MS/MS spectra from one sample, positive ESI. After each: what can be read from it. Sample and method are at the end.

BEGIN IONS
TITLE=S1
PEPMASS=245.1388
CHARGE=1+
111.0447 999 C6H7O2+ loss of C6H14O3
191.1073 879 C12H15O2+ loss of 3 H2O
227.1284 808 C12H19O4+ loss of H2O
181.1229 787 C11H17O2+ loss of CH2O2 + H2O
163.1124 613 C11H15O+ loss of CH6O4
83.0500 373 C5H7O+ loss of C7H14O4
153.1281 347 C10H17O+ loss of C2H4O4
111.0811 304 C7H11O+ loss of C5H10O4
67.0551 294 C5H7+ loss of C7H14O5
135.1174 289 C10H15+ loss of C2H6O5
109.1019 236 C8H13+ loss of C4H8O5
93.0706 233 C7H9+ loss of C5H12O5
145.1019 210 C11H13+ loss of CH8O5
81.0708 208 C6H9+ loss of C6H12O5
121.1020 177 C9H13+ loss of C3H8O5
228.1310 171
192.1108 165
182.1265 160
209.1179 158 C12H17O3+ loss of 2 H2O
107.0862 157 C8H11+ loss of C4H10O5
121.0656 146 C8H9O+ loss of C4H12O4
79.0552 131 C6H7+ loss of C6H14O5
97.0655 131 C6H9O+ loss of C6H12O4
173.0966 125 C12H13O+ loss of H8O4
119.0861 119 C9H11+ loss of C3H10O5
55.0187 105 C3H3O+ loss of C9H18O4
147.1171 105 C11H15+ loss of CH6O5
184.1700 101
END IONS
C12H21O5+; most likely C12H20O5 as [M+H]+. No structure assigned. Eluted at 12.1 min.
Ranked candidates for C12H20O5 [M+H]+: 4-Oxododecanedioic acid, O=C(O)CCCCCCCC(=O)CCC(=O)O 0.18; none of these 0.82

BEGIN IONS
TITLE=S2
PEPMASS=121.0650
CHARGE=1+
121.0654 999 C8H9O+ (precursor)
93.0706 891 C7H9+ loss of CO
105.0706 623
91.0550 403 C7H7+ loss of CH2O
103.0549 349 C8H7+ loss of H2O
79.0551 281 C6H7+ loss of C2H2O
94.0660 191
94.0421 119 C6H6O+•
95.0499 102 C6H7O+ loss of C2H2
93.0456 99
94.0736 78
67.0552 74 C5H7+ loss of C3H2O
53.0394 65 C4H5+ loss of C4H4O
104.0583 50
92.0583 48
80.0502 46
65.0393 43 C5H5+ loss of C3H4O
81.0343 39 C5H5O+ loss of C3H4
66.0473 37
END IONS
Composition C8H9O+; not identified further. Eluted at 12.2 min.

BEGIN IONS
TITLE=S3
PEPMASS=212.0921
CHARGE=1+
88.0765 999
110.1052 978
136.1207 781
109.1018 706 C8H13+ loss of C2HNO4
69.0344 597 C4H5O+ loss of C6H9NO3
81.0343 511 C5H5O+ loss of C5H9NO3
135.1173 490
95.0863 409 C7H11+ loss of C3H3NO4
194.1635 354
91.0550 342 C7H7+ loss of C3H7NO4
96.0897 329
81.0707 324 C6H9+ loss of C4H5NO4
176.1521 317
98.0608 313
212.0948 308 C10H14NO4+ (precursor)
93.0706 299 C7H9+ loss of C3H5NO4
83.0863 286 C6H11+ loss of C4H3NO4
194.0819 269 C10H12NO3+ loss of H2O
107.0863 251 C8H11+ loss of C2H3NO4
109.0291 240 C6H5O2+ loss of C4H9NO2
138.1006 229
69.0708 226 C5H9+ loss of C5H5NO4
67.0550 216 C5H7+ loss of C5H7NO4
111.0448 209 C6H7O2+ loss of C4H7NO2
134.1051 200
120.0895 195
108.0895 183
83.0499 181 C5H7O+ loss of C5H7NO3
END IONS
Composition C10H14NO4+; not identified further. Eluted at 12.2 min.

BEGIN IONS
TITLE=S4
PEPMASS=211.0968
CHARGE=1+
57.0345 999 C3H5O+ loss of C8H10O3
167.0710 184 C9H11O3+ loss of C2H4O
211.0959 149 C11H15O4+ (precursor)
109.1019 86 C8H13+ loss of C3H2O4
98.0609 74
194.0822 66
91.0550 64 C7H7+ loss of C4H8O4
95.0863 62 C7H11+ loss of C4H4O4
135.1174 56
81.0343 55 C5H5O+ loss of C6H10O3
58.0376 44
133.1016 44 C10H13+ loss of CH2O4
95.0498 44 C6H7O+ loss of C5H8O3
155.0707 43 C8H11O3+ loss of C3H4O
81.0705 43 C6H9+ loss of C5H6O4
125.0965 42 C8H13O+ loss of C3H2O3
137.0964 40
93.0706 39
123.0807 38
149.0598 34
175.1484 34
67.0549 34
69.0707 33
107.0862 30
105.0342 30
END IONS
Composition C11H15O4+; not identified further. Eluted at 12.3 min.

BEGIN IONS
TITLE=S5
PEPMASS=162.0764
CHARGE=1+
144.0661 999 C6H10NO3+ loss of H2O
162.0768 540 C6H12NO4+ (precursor)
60.0454 500 C2H6NO+ loss of C4H6O3
85.0292 463 C4H5O2+ loss of C2H7NO2
86.0245 370 C3H4NO2+ loss of C3H8O2
126.0555 278 C6H8NO2+ loss of 2 H2O
116.0712 276 C5H10NO2+ loss of CH2O2
98.0609 242 C5H8NO+ loss of CH2O2 + H2O
131.0498 214
58.0297 155 C2H4NO+ loss of C4H8O3
84.0452 127 C4H6NO+ loss of C2H6O3
69.0344 127 C4H5O+ loss of C2H7NO3
97.0291 108 C5H5O2+ loss of CH7NO2
103.0549 107
81.0343 101 C5H5O+ loss of CH7NO3
145.0694 90
99.0449 76 C5H7O2+ loss of CH5NO2
72.0452 75 C3H6NO+ loss of C3H6O3
103.0399 63 C4H7O3+ loss of C2H5NO
127.0397 59 C6H7O3+ loss of H2O + NH3
107.0862 59
56.0504 59 C3H6N+ loss of C3H6O4
107.0500 57
70.0660 53 C4H8N+ loss of C2H4O4
61.0293 46 C2H5O2+ loss of C4H7NO2
134.0818 45 C5H12NO3+ loss of CO
80.0504 43 C5H6N+ loss of CH6O4
93.0707 42
END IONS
Composition C6H12NO4+; not identified further. Eluted at 12.4 min.
Ranked candidates: 2-amino-3,4,5,6-tetrahydroxyhexanal, NC(C=O)C(O)C(O)C(O)CO as [M+H-H2O]+ 0.11; Glucosamine, NC1C(O)OC(CO)C(O)C1O as [M+H-H2O]+ 0.05; 3-amino-2,3-dideoxy-scyllo-inosose, NC1CC(=O)C(O)C(O)C1O as [M+H]+ 0.03; none of these 0.81

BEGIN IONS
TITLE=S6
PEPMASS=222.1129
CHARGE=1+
222.1130 999 C12H16NO3+ (precursor)
93.0707 689 C7H9+ loss of C5H7NO3
95.0863 665 C7H11+ loss of C5H5NO3
91.0550 645 C7H7+ loss of C5H9NO3
81.0707 643 C6H9+ loss of C6H7NO3
107.0863 550 C8H11+ loss of C4H5NO3
121.1018 516 C9H13+ loss of C3H3NO3
119.0497 513 C8H7O+ loss of C4H9NO2
67.0551 512 C5H7+ loss of C7H9NO3
121.0655 437 C8H9O+ loss of C4H7NO2
135.0448 418 C8H7O2+ loss of C4H9NO
109.1019 400 C8H13+ loss of C4H3NO3
58.0661 397 C3H8N+ loss of C9H8O3
178.1231 390 C11H16NO+ loss of CO2
163.1485 375
79.0550 361 C6H7+ loss of C6H9NO3
163.0394 327 C9H7O3+ loss of C3H9N
136.1208 282
205.1594 268
138.0556 251 C7H8NO2+ loss of C5H8O
194.1181 238 C11H16NO2+ loss of CO
205.0991 236
135.1172 232 C10H15+ loss of C2HNO3
187.1492 230
105.0705 212 C8H9+ loss of C4H7NO3
119.0862 208 C9H11+ loss of C3H5NO3
133.1019 169 C10H13+ loss of C2H3NO3
135.0813 156 C9H11O+ loss of C3H5NO2
END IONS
Composition C12H16NO3+; not identified further. Eluted at 12.4 min.

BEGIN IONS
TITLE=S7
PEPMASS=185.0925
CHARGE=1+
149.0715 999 C8H9N2O+ loss of 2 H2O
144.0661 854 C6H10NO3+ loss of C2H3N
126.0555 735 C6H8NO2+ loss of C2H5NO
167.0821 671 C8H11N2O2+ loss of H2O
121.0766 598 C7H9N2+ loss of CH2O2 + H2O
185.0927 536 C8H13N2O3+ (precursor)
107.0610 420 C6H7N2+ loss of C2H6O3
122.0606 318 C7H8NO+ loss of CH5NO2
137.0714 261 C7H9N2O+ loss of CH4O2
98.0607 203 C5H8NO+ loss of C3H5NO2
84.0452 190 C4H6NO+ loss of C4H7NO2
168.0659 188 C8H10NO3+ loss of NH3
119.0609 159 C7H7N2+ loss of CH6O3
138.0554 154 C7H8NO2+ loss of CH5NO
85.0292 152 C4H5O2+ loss of C4H8N2O
150.0557 145 C8H8NO2+ loss of H2O + NH3
123.0559 132 C6H7N2O+ loss of C2H6O2
93.0705 124 C7H9+ loss of CH4N2O3
95.0611 117 C5H7N2+ loss of C3H6O3
96.0451 117 C5H6NO+ loss of C3H7NO2
95.0863 111 C7H11+ loss of CH2N2O3
131.0609 111 C8H7N2+ loss of 3 H2O
107.0862 110
81.0705 109 C6H9+ loss of C2H4N2O3
121.1014 106
71.0500 93 C4H7O+ loss of C4H6N2O2
84.9606 92
150.0754 91
END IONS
Composition C8H13N2O3+; not identified further. Eluted at 12.4 min.

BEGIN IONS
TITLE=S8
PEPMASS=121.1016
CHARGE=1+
93.0707 999 C7H9+ loss of C2H4
121.1018 866 C9H13+ (precursor)
105.0706 508 C8H9+ loss of CH4
91.0550 374 C7H7+ loss of C2H6
79.0551 364 C6H7+ loss of C3H6
94.0660 342
103.0550 260
93.0455 177
94.0736 137
94.0422 125
80.0503 90
67.0550 87 C5H7+ loss of C4H6
95.0500 83
119.0864 76
53.0395 75 C4H5+ loss of C5H8
106.0735 57
65.0395 40 C5H5+ loss of C4H8
104.0585 35
81.0345 35
80.0585 31
END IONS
Composition C9H13+; not identified further. Eluted at 12.4 min.

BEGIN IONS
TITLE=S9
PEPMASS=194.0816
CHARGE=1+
194.0819 999 C10H12NO3+ (precursor)
135.0446 974 C8H7O2+ loss of C2H5NO
154.0629 668 C8H10O3+•
89.0605 646 C4H9O2+ loss of C6H3NO
107.0499 627 C7H7O+ loss of C3H5NO2
135.1175 488
98.0608 474 C5H8NO+ loss of C5H4O2
93.0707 470 C7H9+ loss of C3H3NO3
81.0707 466 C6H9+ loss of C4H3NO3
95.0863 324 C7H11+ loss of C3HNO3
107.0863 310 C8H11+ loss of C2HNO3
79.0550 300 C6H7+ loss of C4H5NO3
177.0547 290 C10H9O3+ loss of NH3
58.0660 265 C3H8N+ loss of C7H4O3
163.0763 253
135.0806 250 C9H11O+ loss of CHNO2
177.1272 236
81.0343 235 C5H5O+ loss of C5H7NO2
163.0396 228 C9H7O3+ loss of CH5N
67.0551 227 C5H7+ loss of C5H5NO3
105.0708 210 C8H9+ loss of C2H3NO3
176.0709 205 C10H10NO2+ loss of H2O
91.0549 204 C7H7+ loss of C3H5NO3
177.1034 200
121.1019 198
119.0860 184 C9H11+ loss of CHNO3
69.0343 182 C4H5O+ loss of C6H7NO2
145.0288 176 C9H5O2+ loss of CH7NO
END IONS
Composition C10H12NO3+; not identified further. Eluted at 12.5 min.

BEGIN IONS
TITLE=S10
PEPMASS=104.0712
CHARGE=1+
87.0448 999 C4H7O2+ loss of NH3
58.0661 408 C3H8N+ loss of CH2O2
79.0550 368
86.0608 345 C4H8NO+ loss of H2O
60.0817 302 C3H10N+ loss of CO2
69.0344 265 C4H5O+ loss of H2O + NH3
53.0396 208
104.0712 195 C4H10NO2+ (precursor)
95.0499 182
81.0342 59
88.0481 56
END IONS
C4H10NO2+; most likely C4H9NO2 as [M+H]+. No structure assigned. Eluted at 12.5 min.
Ranked candidates for C4H9NO2 [M+H]+: gamma-Aminobutyric acid, NCCCC(=O)O 0.16; none of these 0.84

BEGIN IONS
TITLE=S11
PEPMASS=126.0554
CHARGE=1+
126.0556 999 C6H8NO2+ (precursor)
108.0451 357 C6H6NO+ loss of H2O
109.0485 46
80.0502 43 C5H6N+ loss of CH2O2
81.0343 32 C5H5O+ loss of CH3NO
109.0290 16 C6H5O2+ loss of NH3
53.0394 15 C4H5+ loss of C2H3NO2
109.0766 12
END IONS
Composition C6H8NO2+; not identified further. Eluted at 12.5 min.

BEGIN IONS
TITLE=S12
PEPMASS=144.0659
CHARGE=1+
144.0661 999 C6H10NO3+ (precursor)
98.0608 418 C5H8NO+ loss of CH2O2
121.9668 314
126.0556 280 C6H8NO2+ loss of H2O
98.0972 218
85.0292 167 C4H5O2+ loss of C2H5NO
84.0452 145 C4H6NO+ loss of C2H4O2
99.0448 129 C5H7O2+ loss of CH3NO
70.0660 128 C4H8N+ loss of C2H2O3
96.0452 112 C5H6NO+ loss of CH4O2
81.0343 73 C5H5O+ loss of CH5NO2
97.0292 69 C5H5O2+ loss of CH5NO
69.0342 61 C4H5O+ loss of C2H5NO2
62.9300 54
80.0502 54 C5H6N+ loss of CH2O2 + H2O
86.0245 54 C3H4NO2+ loss of C3H6O
127.0395 52 C6H7O3+ loss of NH3
102.0556 45 C4H8NO2+ loss of C2H2O
71.0500 41 C4H7O+ loss of C2H3NO2
58.0297 40 C2H4NO+ loss of C4H6O2
108.0451 38 C6H6NO+ loss of 2 H2O
84.0814 35
72.0452 34 C3H6NO+ loss of C3H4O2
99.0640 33
117.0704 31
85.0655 31 C5H9O+ loss of CHNO2
109.0289 31 C6H5O2+ loss of H2O + NH3
114.0556 27 C5H8NO2+ loss of CH2O
END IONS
Composition C6H10NO3+; not identified further. Eluted at 12.5 min.

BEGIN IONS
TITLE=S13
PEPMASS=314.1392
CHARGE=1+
177.0552 999 C10H9O3+ feruloyl acylium
121.0653 657 C8H9O+ loss of C10H11NO3
314.1396 542 C18H20NO4+ (precursor)
145.0288 532 C9H5O2+ loss of C9H15NO2
147.0444 531
178.0585 138
117.0340 100 C8H5O+ loss of C10H15NO3
119.0498 89
93.0706 88 C7H9+
91.0550 78 C7H7+ benzyl/tropylium
148.0478 67
122.0687 65
146.0322 56
103.0549 50 C8H7+
149.0602 42 C9H9O2+ loss of C9H11NO2
151.0759 40
END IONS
Level 2: feruloyltyramine | C18H19NO4 | [M+H]+ | COc1cc(C=CC(=O)NCCc2ccc(O)cc2)ccc1O. Eluted at 12.5 min.

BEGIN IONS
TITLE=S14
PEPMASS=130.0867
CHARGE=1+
84.0816 999 C5H10N+ loss of CH2O2
130.0869 449 C6H12NO2+ (precursor)
103.0549 179
85.0849 95
95.0500 42 C6H7O+ loss of H2O + NH3
70.0660 35
67.0552 34
74.0973 32
83.0499 31
112.0765 30
END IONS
C6H12NO2+; most likely C6H11NO2 as [M+H]+. No structure assigned. Eluted at 12.6 min.

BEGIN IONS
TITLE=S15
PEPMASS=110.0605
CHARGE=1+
110.0607 999 C6H8NO+ (precursor)
83.0500 66 C5H7O+ loss of HCN
82.0660 44 C5H8N+ loss of CO
55.0552 33 C4H7+ loss of C2HNO
68.0504 22 C4H6N+ loss of C2H2O
83.0611 17
65.0395 15 C5H5+ loss of CH3NO
93.0455 14
69.0344 13 C4H5O+ loss of C2H3N
82.0533 11
67.0426 10
67.0552 9 C5H7+ loss of HNCO
93.0707 5
69.0455 5
END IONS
Composition C6H8NO+; not identified further. Eluted at 12.7 min.

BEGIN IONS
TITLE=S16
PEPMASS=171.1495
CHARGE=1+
171.1497 999 C9H19N2O+ (precursor)
89.0717 892 C3H9N2O+ loss of C6H10
72.0452 789 C3H6NO+ loss of C6H13N
126.0555 379
83.0863 222 C6H11+ loss of C3H8N2O
55.0552 79 C4H7+ loss of C5H12N2O
98.0608 74 C5H8NO+ loss of C4H11N
153.0658 60
154.0865 57
111.0559 56
148.9772 52
126.0920 49 C7H12NO+ loss of C2H7N
144.0663 41
84.0816 40 C5H10N+ loss of C4H9NO
90.0748 38
153.1026 30
112.0761 30
85.0654 29
70.0657 29
71.0498 29
END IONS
C9H19N2O+; most likely C9H18N2O as [M+H]+. No structure assigned. Eluted at 12.7 min.
Ranked candidates for C9H18N2O [M+H]+: 3-Cyclohexyl-1,1-dimethylurea, CN(C)C(=O)NC1CCCCC1 0.20; none of these 0.80

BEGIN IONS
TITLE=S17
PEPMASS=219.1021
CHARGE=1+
219.1017 999 C13H15O3+ (precursor)
189.0916 979 C12H13O2+ loss of CH2O
174.0682 472 C11H10O2+•
131.0862 392 C10H11+ loss of C3H4O3
201.0915 357 C13H13O2+ loss of H2O
159.0810 320 C11H11O+ loss of C2H4O2
129.0705 277 C10H9+ loss of C3H6O3
159.1173 226
141.0703 214 C11H9+ loss of C2H6O3
157.0653 210 C11H9O+ loss of C2H6O2
135.0811 187 C9H11O+ loss of C4H4O2
190.0950 177
105.0706 155 C8H9+ loss of C5H6O3
158.0732 136 C11H10O+•
186.0683 135 C12H10O2+•
145.1018 134 C11H13+ loss of C2H2O3
173.1333 133
91.0549 132 C7H7+ loss of C6H8O3
175.0745 129
81.0707 122 C6H9+ loss of C7H6O3
169.0653 119 C12H9O+ loss of CH6O2
107.0863 114 C8H11+ loss of C5H4O3
117.0704 114 C9H9+ loss of C4H6O3
93.0707 111 C7H9+ loss of C6H6O3
133.1017 110 C10H13+ loss of C3H2O3
119.0861 107 C9H11+ loss of C4H4O3
191.1071 93 C12H15O2+ loss of CO
202.0959 89
END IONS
Composition C13H15O3+; not identified further. Eluted at 12.7 min.

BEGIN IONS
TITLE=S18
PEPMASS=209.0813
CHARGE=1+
149.0603 999 C9H9O2+ loss of C2H4O2
121.0654 731 C8H9O+ loss of C3H4O3
106.0420 599 C7H6O+•
177.0553 444 C10H9O3+ loss of CH4O
91.0550 331 C7H7+ loss of C4H6O4
209.0794 299
93.0342 286 C6H5O+ loss of C5H8O3
181.0866 260 C10H13O3+ loss of CO
93.0706 243 C7H9+ loss of C4H4O4
125.0602 230 C7H9O2+ loss of C4H4O2
153.0916 209 C9H13O2+ loss of C2O2
103.0549 142 C8H7+ loss of C3H6O4
97.0656 137 C6H9O+ loss of C5H4O3
95.0499 137 C6H7O+ loss of C5H6O3
81.0707 123 C6H9+ loss of C5H4O4
107.0863 123 C8H11+ loss of C3H2O4
150.0652 121
165.1283 120
75.0449 118 C3H7O2+ loss of C8H6O2
191.0682 118
55.0188 117 C3H3O+ loss of C8H10O3
79.0550 117 C6H7+ loss of C5H6O4
85.0294 112 C4H5O2+ loss of C7H8O2
137.0603 110 C8H9O2+ loss of C3H4O2
192.1018 109
134.0374 102 C8H6O2+•
122.0688 95
122.0618 93
END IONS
Composition C11H13O4+; not identified further. Eluted at 12.9 min.

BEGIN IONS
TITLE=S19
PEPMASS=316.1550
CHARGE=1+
255.1024 999 C16H15O3+ loss of C2H7NO
256.1058 201
197.0967 156 C14H13O+ loss of C4H9NO3
207.0807 75 C15H11O+ loss of C3H11NO3
179.0862 47 C14H11+ loss of C4H11NO4
END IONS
Composition C18H22NO4+; not identified further. Eluted at 12.9 min.

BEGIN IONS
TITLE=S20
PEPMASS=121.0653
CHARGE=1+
93.0706 999 C7H9+ loss of CO
121.0656 778 C8H9O+ (precursor)
91.0549 420 C7H7+ loss of CH2O
79.0550 392 C6H7+ loss of C2H2O
105.0706 337
103.0550 246 C8H7+ loss of H2O
94.0658 228
93.0456 166
94.0739 124
95.0500 97 C6H7O+ loss of C2H2
67.0551 92 C5H7+ loss of C3H2O
53.0395 70 C4H5+ loss of C4H4O
65.0394 59 C5H5+ loss of C3H4O
94.0418 44
80.0583 31
80.0504 31
END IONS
Composition C8H9O+; not identified further. Class: Benzene and substituted derivatives. Eluted at 12.9 min.

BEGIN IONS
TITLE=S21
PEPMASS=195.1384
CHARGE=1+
135.1174 999 C10H15+ loss of C2H4O2
81.0707 705 C6H9+ loss of C6H10O2
93.0707 659 C7H9+ loss of C5H10O2
95.0863 514 C7H11+ loss of C5H8O2
177.1278 339 C12H17O+ loss of H2O
107.0862 291 C8H11+ loss of C4H8O2
79.0551 237 C6H7+ loss of C6H12O2
195.1371 230 C12H19O2+ (precursor)
89.0605 200
149.1330 186 C11H17+ loss of CH2O2
159.1172 182 C12H15+ loss of 2 H2O
67.0552 164 C5H7+ loss of C7H12O2
107.0499 155 C7H7O+ loss of C5H12O
133.1020 135 C10H13+ loss of C2H6O2
136.1206 131
91.0549 121 C7H7+ loss of C5H12O2
135.0815 120 C9H11O+ loss of C3H8O
121.0652 116 C8H9O+ loss of C4H10O
178.0860 112
177.0547 111
121.1017 104 C9H13+ loss of C3H6O2
150.0914 93
178.1320 83
145.0289 81
69.0707 79 C5H9+ loss of C7H10O2
131.9746 78
168.1022 73
131.0858 67 C10H11+ loss of C2H8O2
END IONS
Composition C12H19O2+; not identified further. Eluted at 12.9 min.

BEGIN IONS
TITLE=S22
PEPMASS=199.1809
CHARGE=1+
74.0973 999 C4H12N+ loss of C7H11NO
199.1813 358 C11H23N2O+ (precursor)
100.0765 309 C5H10NO+ loss of C6H13N
163.0871 135
181.0980 103
121.0768 88
135.0922 78
72.0453 74 C3H6NO+ loss of C8H17N
83.0865 72 C6H11+ loss of C5H12N2O
109.0766 51 C6H9N2+ loss of C5H14O
182.0828 45
146.9618 45
75.1006 44
128.9515 30
136.0762 30
END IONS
C11H23N2O+; most likely C11H22N2O as [M+H]+. No structure assigned. Eluted at 13.0 min.
Ranked candidates for C11H22N2O [M+H]+: 3-cyclohexyl-1,1-diethylurea, CCN(CC)C(=O)NC1CCCCC1 0.17; 3-(cyclopentylmethyl)-1,1-diethylurea, CCN(CC)C(=O)NCC1CCCC1 0.05; none of these 0.78

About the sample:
Organism: Cyrtopodium glutiniferum
Instrument: Q Exactive Plus
Preparation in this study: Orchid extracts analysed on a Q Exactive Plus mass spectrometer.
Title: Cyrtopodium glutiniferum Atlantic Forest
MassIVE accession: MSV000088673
